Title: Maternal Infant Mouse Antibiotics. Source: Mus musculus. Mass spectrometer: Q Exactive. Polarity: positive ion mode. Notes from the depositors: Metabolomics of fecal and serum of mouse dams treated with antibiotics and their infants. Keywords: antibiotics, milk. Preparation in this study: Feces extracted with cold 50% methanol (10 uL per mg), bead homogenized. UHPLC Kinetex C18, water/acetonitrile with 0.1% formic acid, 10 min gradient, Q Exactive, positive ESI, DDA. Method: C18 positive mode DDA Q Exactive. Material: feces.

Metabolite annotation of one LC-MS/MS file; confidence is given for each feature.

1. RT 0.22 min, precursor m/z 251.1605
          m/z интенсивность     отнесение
      70.0655             7      C4H8N+
      72.0811           100     C4H10N+
      73.0844             4
      74.0604             5     C3H8NO+
      84.0810             8     C5H10N+
      89.1075             5    C4H13N2+
      90.0551            10    C3H8NO2+
      97.0286             9     C5H5O2+
     102.0551            12    C4H8NO2+
     127.0391             5     C6H7O3+
     143.0579             4
     168.0657             5
     170.0815             5   C8H12NO3+
     188.0919            12   C8H14NO4+
     198.1127            26  C10H16NO3+
     215.1394            17 C10H19N2O3+
     216.0871            30
     216.1234            30  C10H18NO4+
     233.1499            16 C10H21N2O4+
     234.0975            43
     234.1340             8  C10H20NO5+
     251.1605            64 C10H23N2O5+ precursor
Assignment: Likely formula C10H22N2O5 ([M+H]+, ion C10H23N2O5+). Estimated probability 0.93.

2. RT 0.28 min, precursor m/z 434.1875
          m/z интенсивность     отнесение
      57.0340            25      C3H5O+
      61.0289            27     C2H5O2+
      73.0288            10     C3H5O2+
      75.0444            33     C3H7O2+
      85.0286            70     C4H5O2+
      91.0391            63     C3H7O3+
      93.0548           100     C3H9O3+
      97.0285            38     C5H5O2+
     103.0391             6     C4H7O3+
     127.0391            43     C6H7O3+
     145.0497            67     C6H9O4+
     163.0603            72    C6H11O5+
     164.0637             5
     255.1077            15    C9H19O8+
Assignment: Likely formula C15H28O13 ([M+NH4]+, ion C15H32NO13+). Likely class: Glycerolipids. Estimated probability 0.99.
Structure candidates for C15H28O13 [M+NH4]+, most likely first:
- 0.09 OCC(O)COC1OC(COC2OC(CO)C(O)C(O)C2O)C(O)C(O)C1O
- 0.05 OCC1OC(OCC(O)COC2OC(CO)C(O)C(O)C2O)C(O)C(O)C1O
- 0.04 2-(D-glucopyranosyloxy)-3-hydroxypropyl D-galactopyranoside, OCC(COC1OC(CO)C(O)C(O)C1O)OC1OC(CO)C(O)C(O)C1O
- 0.82 other

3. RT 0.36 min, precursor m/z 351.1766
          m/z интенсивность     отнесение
      72.0812             4     C4H10N+
      84.0810             4     C5H10N+
      86.0967             9     C5H12N+
     110.0715            13
     118.0864             4   C5H12NO2+
     121.0650            11      C8H9O+
     122.0603            18     C7H8NO+
     128.0708             6   C6H10NO2+
     130.0501             6    C5H8NO3+
     132.1022             7   C6H14NO2+
     138.0916             4    C8H12NO+
     152.0709             5   C8H10NO2+
     156.0771            14
     162.0553             4    C9H8NO2+
     170.0816             4   C8H12NO3+
     171.0768             5  C7H11N2O3+
     175.0757            26   C11H11O2+
     189.1236             9  C8H17N2O3+
     190.0501            11   C10H8NO3+
     196.0972             9
     221.1288            20 C12H17N2O2+
     267.1344           100 C13H19N2O4+
     268.1379            16
     297.1450            10 C14H21N2O5+
     315.1556            15 C14H23N2O6+
     333.1663             5 C14H25N2O7+
Assignment: Likely formula C14H26N2O8 ([M+H]+, ion C14H27N2O8+). Estimated probability 0.92.

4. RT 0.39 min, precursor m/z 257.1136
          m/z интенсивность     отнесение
      70.0656             9      C4H8N+
      82.0654             7      C5H8N+
      84.0447            32     C4H6NO+
      84.0810            14     C5H10N+
      86.0968             5     C5H12N+
      96.0446             4     C5H6NO+
      97.0286             8     C5H5O2+
      98.0601             4     C5H8NO+
     104.1072             6    C5H14NO+
     108.0446            18     C6H6NO+
     112.0508            20
     115.0870             5   C5H11N2O+
     116.0710             4   C5H10NO2+
     124.0396            15    C6H6NO2+
     125.0712            86    C6H9N2O+
     126.0664             9
     126.0746             6
     127.0505             9   C5H7N2O2+
     130.0502            14    C5H8NO3+
     146.0273             7
     149.0235             6     C8H5O3+
     149.0601             6     C9H9O2+
     169.0610             5   C7H9N2O3+
     169.1339            10   C9H17N2O+
     176.1185             6
     195.0768             5  C9H11N2O3+
     197.1189             5
     197.1287            35
     198.1322             7
     210.1130             4
     212.1285             7
     213.1236             4 C10H17N2O3+
     239.1506             6
     240.0871            34  C11H14NO5+
     241.0809             6
     257.1136           100 C11H17N2O5+ precursor
Assignment: Likely formula C11H16N2O5 ([M+H]+, ion C11H17N2O5+). Estimated probability 0.83.
Structure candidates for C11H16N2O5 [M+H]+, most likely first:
- 0.46 1-(beta-Ribofuranosyl)-1,4-dihydronicotinamide, NC(=O)C1=CN(C2OC(CO)C(O)C2O)C=CC1
- 0.54 other

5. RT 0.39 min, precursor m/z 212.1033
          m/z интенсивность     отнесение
      70.0655            30      C4H8N+
      98.0603             6     C5H8NO+
     105.0337            17      C7H5O+
     116.0708             9   C5H10NO2+
     125.0712            47    C6H9N2O+
     127.0868             5   C6H11N2O+
     149.0600            26
     150.0634             6
     153.0661            11   C7H9N2O2+
     193.0974             6
     194.0815             5
     195.0767           100  C9H11N2O3+
     196.0802             8
     197.0923             8
Assignment: Likely formula C9H13N3O3 ([M+H]+, ion C9H14N3O3+). Likely class: Carboxylic acids and derivatives. Estimated probability 0.84.

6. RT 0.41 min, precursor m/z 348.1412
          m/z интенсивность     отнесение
      70.0291            20     C3H4NO+
      72.0812           100     C4H10N+
      74.0604            14     C3H8NO+
      84.0810            10     C5H10N+
      86.0967            17     C5H12N+
      88.0395            61    C3H6NO2+
      90.0552             7    C3H8NO2+
     113.0347            12   C4H5N2O2+
     116.0709             7   C5H10NO2+
     118.0864            45   C5H12NO2+
     126.0552            10    C6H8NO2+
     126.0916             7    C7H12NO+
     129.1024            11   C6H13N2O+
     130.0501            30    C5H8NO3+
     132.1022             7   C6H14NO2+
     145.0610             7   C5H9N2O3+
     151.0392             9     C8H7O3+
     152.0708             7   C8H10NO2+
     157.0609            13   C6H9N2O3+
     158.0450            47    C6H8NO4+
     159.0768             9  C6H11N2O3+
     169.0611             9   C7H9N2O3+
     173.0560             7   C6H9N2O4+
     174.1491             9   C9H20NO2+
     175.1080            10  C7H15N2O3+
     185.0559            56   C7H9N2O4+
     187.1080            12  C8H15N2O3+
     203.0665            22  C7H11N2O5+
     205.0823            15  C7H13N2O5+
     215.0665             7  C8H11N2O5+
     229.0350             8     C9H9O7+
     229.1189             7 C10H17N2O4+
     231.0616            55  C8H11N2O6+
     233.1135             9  C9H17N2O5+
     266.1139             6 C12H16N3O4+
     284.1245             9 C12H18N3O5+
Assignment: Likely formula C13H21N3O8 ([M+H]+, ion C13H22N3O8+). Estimated probability 0.97.
Structure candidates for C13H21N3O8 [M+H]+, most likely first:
- 0.47 Asp-Asp-Val, CC(C)C(NC(=O)C(CC(=O)O)NC(=O)C(N)CC(=O)O)C(=O)O
- 0.53 other

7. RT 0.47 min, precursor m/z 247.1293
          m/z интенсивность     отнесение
      72.0812           100     C4H10N+
      73.0845             4
      84.0446            39     C4H6NO+
     118.0864            80   C5H12NO2+
     119.0898             4
     130.0501            19    C5H8NO3+
     156.1022             5   C8H14NO2+
     181.0974            11
     182.1008             7
     184.0971            23   C9H14NO3+
     230.1027            19  C10H16NO5+
     247.1293            21 C10H19N2O5+ precursor
Assignment: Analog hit: gamma-Glutamylleucine | CC(C)CC(N=C(O)CCC(N)C(=O)O)C(=O)O | [M+H]+ | delta -14.0157 | -CH2. Ion C10H19N2O5+, neutral C10H18N2O5. Most simply one CH2 fewer (demethylated form or lower homolog), position undetermined. Treat the relationship as a lead only.

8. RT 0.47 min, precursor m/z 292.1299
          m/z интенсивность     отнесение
      60.0813             5     C3H10N+
      70.0655             8      C4H8N+
      72.0812            11     C4H10N+
      84.0446            31     C4H6NO+
      84.0810             8     C5H10N+
      85.0286             5     C4H5O2+
      86.0966             5     C5H12N+
      88.0395             5    C3H6NO2+
     100.0758             8    C5H10NO+
     102.0551             5    C4H8NO2+
     102.0915            83    C5H12NO+
     107.0493            77      C7H7O+
     108.0526             6
     116.0708            19   C5H10NO2+
     123.0919             6    C7H11N2+
     136.0759           100    C8H10NO+
     137.0792            10
     144.1024             4   C7H14NO2+
     146.0813             6   C6H12NO3+
     147.0443            10     C9H7O2+
     153.0661             9   C7H9N2O2+
     157.0761             6    C10H9N2+
     181.0974            14  C9H13N2O2+
     182.1008            13
     202.0865             9  C12H12NO2+
     204.1022            19  C12H14NO2+
     230.1394             5
     232.0611             5  C12H10NO4+
     246.0988             4
     247.1081            65 C13H15N2O3+
     248.1116            10
     258.1340             8
     274.1190             5 C14H16N3O3+
     275.1029            73 C14H15N2O4+
     276.1066            10
     276.1452            12
Assignment: Likely formula C14H17N3O4 ([M+H]+, ion C14H18N3O4+). Likely class: Carboxylic acids and derivatives. Estimated probability 0.86.
Structure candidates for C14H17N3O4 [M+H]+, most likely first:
- 0.20 NC(=O)CCC1NC(=O)C(Cc2ccc(O)cc2)NC1=O (in silico)
- 0.80 other

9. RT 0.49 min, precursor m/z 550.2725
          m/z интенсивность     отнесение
      84.0446            35     C4H6NO+
      86.0966            43     C5H12N+
      88.0394             4    C3H6NO2+
     120.0657             6   C4H10NO3+
     126.0552            96    C6H8NO2+
     127.0584             6
     138.0552            10    C7H8NO2+
     141.1024             8   C7H13N2O+
     155.1181            14   C8H15N2O+
     168.0658             5   C8H10NO3+
     183.1130            14  C9H15N2O2+
     186.0763             5   C8H12NO4+
     200.1395           100  C9H18N3O2+
     201.1431             9
     204.0869            17   C8H14NO5+
     228.1347            54 C10H18N3O3+
     229.1383             5
     243.1343             4 C11H19N2O4+
Assignment: Likely formula C22H39N5O11 ([M+H]+, ion C22H40N5O11+). Estimated probability 0.99.
Structure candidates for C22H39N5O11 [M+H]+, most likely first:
- 0.08 CCC(C)C(NC(=O)C(N)CC(=O)NC1OC(CO)C(O)C(O)C1NC(C)=O)C(=O)NC(C(=O)O)C(C)O (in silico)
- 0.03 CCC(C)C(NC(=O)C(N)CC(N)=O)C(=O)NC(C(=O)O)C(C)OC1OC(CO)C(O)C(O)C1NC(C)=O (in silico)
- 0.89 other

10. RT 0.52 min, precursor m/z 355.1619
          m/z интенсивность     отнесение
      70.0655            16      C4H8N+
      84.0446            29     C4H6NO+
     116.0708           100   C5H10NO2+
     117.0741             5
     129.0660            30   C5H9N2O2+
     195.0766             5  C9H11N2O3+
     212.1032             7  C9H14N3O3+
     227.1029             4 C10H15N2O4+
     240.0982            13 C10H14N3O4+
Assignment: Likely formula C15H22N4O6 ([M+H]+, ion C15H23N4O6+). Likely class: Polypeptides. Estimated probability 1.00.
Structure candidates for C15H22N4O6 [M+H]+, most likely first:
- 0.22 NC(=O)CCC(NC(=O)C1CCC(=O)N1)C(=O)N1CCCC1C(=O)O (in silico)
- 0.78 other

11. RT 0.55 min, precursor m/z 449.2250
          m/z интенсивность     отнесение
      84.0446            35     C4H6NO+
      86.0966             9     C5H12N+
      87.0555             6    C3H7N2O+
     110.0714             7     C5H8N3+
     116.0707             5   C5H10NO2+
     126.0552           100    C6H8NO2+
     127.0585             7
     132.1022             6   C6H14NO2+
     138.0552             8    C7H8NO2+
     141.1025            10   C7H13N2O+
     166.0865            19   C9H12NO2+
     186.0763             4   C8H12NO4+
     187.1080            14  C8H15N2O3+
     200.1397            11  C9H18N3O2+
     204.0870            14   C8H14NO5+
     212.0920            25  C10H14NO4+
     228.1348             6 C10H18N3O3+
     229.1187            28 C10H17N2O4+
     246.1453            33 C10H20N3O4+
Assignment: Likely formula C18H32N4O9 ([M+H]+, ion C18H33N4O9+). Estimated probability 0.98.
Structure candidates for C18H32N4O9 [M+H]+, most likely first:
- 0.10 CC(=O)NC1C(NC(=O)CC(N)C(=O)NC(CC(C)C)C(=O)O)OC(CO)C(O)C1O (in silico)
- 0.03 CCC(C)C(NC(=O)C(N)CC(=O)NC1OC(CO)C(O)C(O)C1NC(C)=O)C(=O)O (in silico)
- 0.87 other

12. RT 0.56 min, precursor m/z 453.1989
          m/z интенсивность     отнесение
      70.0656            10      C4H8N+
      84.0446            12     C4H6NO+
     116.0708            46   C5H10NO2+
     181.0974             8  C9H13N2O2+
     209.0924            11 C10H13N2O3+
     227.1030           100 C10H15N2O4+
     228.1067            10
Assignment: Ion formula C20H29N4O8+; adduct and structure open. Estimated probability 0.93.

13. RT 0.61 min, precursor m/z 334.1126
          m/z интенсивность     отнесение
      85.0286             6     C4H5O2+
     104.0530             5
     149.0600            19     C9H9O2+
     150.0634            17  C5H9N3NaO+
     202.0701           100  C7H9N5NaO+
     203.0741             7
     334.1125            35 C12H17N5NaO5+ precursor
Assignment: Likely formula C12H17N5O5 ([M+Na]+, ion C12H17N5NaO5+). Likely class: Purine nucleosides. Estimated probability 0.91.
Structure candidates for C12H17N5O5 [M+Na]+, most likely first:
- 0.30 N2,N2-Dimethylguanosine, CN(C)c1nc2c(ncn2C2OC(CO)C(O)C2O)c(=O)[nH]1
- 0.04 CCNc1nc2c(ncn2C2OC(CO)C(O)C2O)c(=O)[nH]1
- 0.66 other

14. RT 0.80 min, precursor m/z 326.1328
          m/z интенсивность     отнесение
      70.0655            59      C4H8N+
      71.0688            15
      72.0811             6     C4H10N+
      84.0810            20     C5H10N+
      85.0286             6     C4H5O2+
      86.0966             7     C5H12N+
      98.0215            11  C2H5NNaO2+
      98.9843             6
     102.0915            16    C5H12NO+
     103.0948             9
     113.0113             5
     116.0709            41   C5H10NO2+
     117.0739            13
     121.0651            13      C8H9O+
     126.0552             9    C6H8NO2+
     130.0869             5   C6H12NO2+
     140.0317             6  C4H7NNaO3+
     152.0707             6   C8H10NO2+
     181.0974            15  C9H13N2O2+
     182.1012            11
     196.0222             9  C6H7NNaO5+
     201.9307             5
     211.1058            33 C8H16N2NaO3+
     211.1452             6 C11H19N2O2+
     212.1088             5
     213.0485            93 C6H10N2NaO5+
     213.1237            14 C10H17N2O3+
     246.1122             9
     262.8770             7
     281.1115            11 C11H18N2NaO5+
     309.1068             9 C12H18N2NaO6+
     326.1329           100 C12H21N3NaO6+ precursor
Assignment: Likely formula C12H21N3O6 ([M+Na]+, ion C12H21N3NaO6+). This ion alone may not settle the call. Estimated probability 0.91.

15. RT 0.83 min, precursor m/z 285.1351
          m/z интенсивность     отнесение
      70.0655             2      C4H8N+
      72.0811             7     C4H10N+
      82.0529             2
      83.0606             4     C4H7N2+
      84.0810             5     C5H10N+
      86.0966             5     C5H12N+
      98.0602             7     C5H8NO+
     105.0336             6      C7H5O+
     105.0701             6       C8H9+
     110.0715            54     C5H8N3+
     116.0708             2   C5H10NO2+
     120.0809            13     C8H10N+
     121.0650             4      C8H9O+
     126.0916            35    C7H12NO+
     127.0504             3   C5H7N2O2+
     127.0868             5   C6H11N2O+
     127.0949             3
     128.1073             5
     134.0965             8     C9H12N+
     146.0602             5     C9H8NO+
     163.0755             8   C10H11O2+
     166.0612            12   C7H8N3O2+
     188.0708            26  C11H10NO2+
     189.0743             5
     197.0921            10
     205.0977             3 C11H13N2O2+
     212.1185            18   C13H14N3+
     213.1220             3
     239.1761             8
     240.1137             2  C14H14N3O+
     240.1344             3
     257.1404            12  C14H17N4O+
     266.1391            11
     267.1427             5
     268.1084             7 C15H14N3O2+
     285.1349           100 C15H17N4O2+ precursor
Assignment: Likely formula C15H16N4O2 ([M+H]+, ion C15H17N4O2+). Estimated probability 0.77.
Structure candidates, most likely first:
- 0.45 CYCLO(-HIS-PHE), O=C1NC(Cc2cnc[nH]2)C(=O)NC1Cc1ccccc1 as [M+H]+
- 0.07 Phe-his, NC(Cc1ccccc1)C(=O)NC(Cc1cnc[nH]1)C(=O)O as [M+H-H2O]+
- 0.48 other

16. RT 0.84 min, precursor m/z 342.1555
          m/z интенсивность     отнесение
      70.0655            10      C4H8N+
     105.0336            58      C7H5O+
     121.0650           100      C8H9O+
     122.0681             8
     126.0551            10    C6H8NO2+
     141.1025             4
     163.0756            93   C10H11O2+
     164.0789             5
     211.1078             9
     246.1128             9  C14H16NO3+
     306.1340            16  C16H20NO5+
     324.1445            49  C16H22NO6+
     325.1482             8
     342.1550             7 C16H24NO7+ precursor
Assignment: Likely formula C16H23NO7 ([M+H]+, ion C16H24NO7+). Estimated probability 0.99.

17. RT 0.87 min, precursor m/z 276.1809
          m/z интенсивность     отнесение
      60.0813            12     C3H10N+
      69.0703             6       C5H9+
      72.0811            10     C4H10N+
      85.0286           100     C4H5O2+
      86.0966             5     C5H12N+
      97.0649             5      C6H9O+
     103.0391             9     C4H7O3+
     115.0755             9    C6H11O2+
     133.0285             7     C8H5O2+
     144.1022             6   C7H14NO2+
     145.0498            13     C6H9O4+
     197.8911             5
     217.1078             7   C10H17O5+
     253.8808             5
     276.1809            71 C13H26NO5+ precursor
Assignment: Fragments are those of a acylcarnitine. Mass fits CAR 6:0;O, C13H25NO5, as [M+H]+.

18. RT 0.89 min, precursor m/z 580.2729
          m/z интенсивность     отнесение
      70.0655            29      C4H8N+
      84.0447            12     C4H6NO+
     101.0711            13    C4H9N2O+
     116.0709            19   C5H10NO2+
     213.1237           100 C10H17N2O3+
     214.1272             8
     240.0983             7 C10H14N3O4+
Assignment: Likely formula C25H37N7O9 ([M+H]+, ion C25H38N7O9+). Likely class: Polypeptides. Estimated probability 0.97.
Structure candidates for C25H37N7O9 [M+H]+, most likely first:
- 0.23 NC(=O)CCC(NC(=O)C1CCC(=O)N1)C(=O)NC(CCC(N)=O)C(=O)N1CCCC1C(=O)N1CCCC1C(=O)O (in silico)
- 0.77 other
